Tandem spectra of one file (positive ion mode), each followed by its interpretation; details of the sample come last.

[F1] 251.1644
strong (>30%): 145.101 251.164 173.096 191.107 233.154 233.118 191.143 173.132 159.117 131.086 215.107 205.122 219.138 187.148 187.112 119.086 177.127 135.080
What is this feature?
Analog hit: a known compound | CC(C(=O)O)=C1CCC2(C)CCC(=O)C(C)C2C1=O | [M+H]+ | delta -13.9793 | +H2 -O. Ion C15H23O3+, neutral C15H22O3. The formula is firmer than the structure. Retention time: 6.7 min.
Peak assignments: 119.086: C9H11+; 131.086: C10H11+; 135.080: C9H11O+; 145.101: C11H13+; 159.117: C12H15+; 173.096: C12H13O+; 173.132: C13H17+; 177.127: C12H17O+; 187.148: C14H19+; 191.107: C12H15O2+; 191.143: C13H19O+; 205.122: C13H17O2+; 219.138: C14H19O2+; 233.154: C15H21O2+; 251.164: precursor

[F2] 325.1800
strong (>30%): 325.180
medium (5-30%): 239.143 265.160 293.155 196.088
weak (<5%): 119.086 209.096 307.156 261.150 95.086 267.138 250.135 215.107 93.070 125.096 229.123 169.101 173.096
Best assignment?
Composition C21H25O3+; not identified further. (p = 0.94). Retention time: 6.7 min.
Peak assignments: 93.070: C7H9+; 95.086: C7H11+; 119.086: C9H11+; 125.096: C8H13O+; 169.101: C13H13+; 173.096: C12H13O+; 196.088: C14H12O+•; 209.096: C15H13O+; 215.107: C14H15O2+; 229.123: C15H17O2+; 239.143: C17H19O+; 250.135: C18H18O+•; 261.150: C16H21O3+; 267.138: C18H19O2+; 325.180: precursor

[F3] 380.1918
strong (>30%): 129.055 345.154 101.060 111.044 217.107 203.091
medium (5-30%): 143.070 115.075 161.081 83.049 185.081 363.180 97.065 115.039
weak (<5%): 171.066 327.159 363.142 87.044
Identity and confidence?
Likely formula C16H26O9 ([M+NH4]+, ion C16H30NO9+). (p = 1.00). Retention time: 6.8 min.
Peak assignments: 83.049: C5H7O+; 87.044: C4H7O2+; 97.065: C6H9O+; 101.060: C5H9O2+; 111.044: C6H7O2+; 115.039: C5H7O3+; 115.075: C6H11O2+; 129.055: C6H9O3+; 143.070: C7H11O3+; 161.081: C7H13O4+; 171.066: C8H11O4+; 185.081: C9H13O4+; 203.091: C9H15O5+; 217.107: C10H17O5+; 345.154: C16H25O8+

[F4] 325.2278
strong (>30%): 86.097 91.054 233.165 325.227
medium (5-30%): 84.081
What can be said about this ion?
Putatively Denatonium (C21H29N2O, [M]+): CC[N+](CC)(CC(=O)Nc1c(C)cccc1C)Cc1ccccc1. Retention time: 6.8 min.
Peak assignments: 84.081: C5H10N+; 86.097: C5H12N+; 91.054: C7H7+ benzyl/tropylium; 233.165: C14H21N2O+; 325.227: precursor

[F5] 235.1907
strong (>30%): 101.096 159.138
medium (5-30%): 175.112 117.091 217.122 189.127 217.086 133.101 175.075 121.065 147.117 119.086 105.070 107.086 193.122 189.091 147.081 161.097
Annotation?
Likely formula C12H26O4 ([M+H]+, ion C12H27O4+). (p = 0.92). Retention time: 6.8 min.
Peak assignments: 101.096: C6H13O+; 105.070: C8H9+; 107.086: C8H11+; 117.091: C6H13O2+; 119.086: C9H11+; 133.101: C10H13+; 147.117: C11H15+; 159.138: C9H19O2+

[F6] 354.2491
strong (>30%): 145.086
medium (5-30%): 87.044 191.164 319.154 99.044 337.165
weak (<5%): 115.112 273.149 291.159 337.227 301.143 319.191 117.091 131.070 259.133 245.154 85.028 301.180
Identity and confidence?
Likely formula C16H32O7 ([M+NH4]+, ion C16H36NO7+). (p = 0.91). Retention time: 6.8 min.
Peak assignments: 87.044: C4H7O2+; 99.044: C5H7O2+; 115.112: C7H15O+; 145.086: C7H13O3+; 191.164: C10H23O3+

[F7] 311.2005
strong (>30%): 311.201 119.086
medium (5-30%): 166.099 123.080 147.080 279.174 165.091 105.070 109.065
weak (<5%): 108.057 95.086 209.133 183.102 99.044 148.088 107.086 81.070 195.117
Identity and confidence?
Best ion formula, uncertain: C21H27O2+. (p = 0.82). Retention time: 6.9 min.
Peak assignments: 95.086: C7H11+; 99.044: C5H7O2+; 105.070: C8H9+; 107.086: C8H11+; 109.065: C7H9O+; 119.086: C9H11+; 123.080: C8H11O+; 147.080: C10H11O+; 165.091: C10H13O2+; 166.099: C10H14O2+•; 209.133: C16H17+; 279.174: C20H23O+; 311.201: precursor

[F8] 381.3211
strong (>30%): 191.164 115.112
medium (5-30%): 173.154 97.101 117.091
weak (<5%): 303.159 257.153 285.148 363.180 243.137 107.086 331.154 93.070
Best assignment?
Composition C20H45O6+; not identified further. Class: Organooxygen compounds. (p = 0.99). Retention time: 6.9 min.
Peak assignments: 97.101: C7H13+; 115.112: C7H15O+; 117.091: C6H13O2+; 173.154: C10H21O2+; 191.164: C10H23O3+

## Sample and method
Source given for the study: environmental samples
Mass spectrometer: Q Exactive
Preparation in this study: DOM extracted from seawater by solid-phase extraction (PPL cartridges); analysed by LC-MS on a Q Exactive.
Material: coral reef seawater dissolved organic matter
Setting: coral reef
Method: Q Exactive LC-MS
Extract: solid-phase extraction (PPL)
Data set: DOM - Curacao Coral Reef
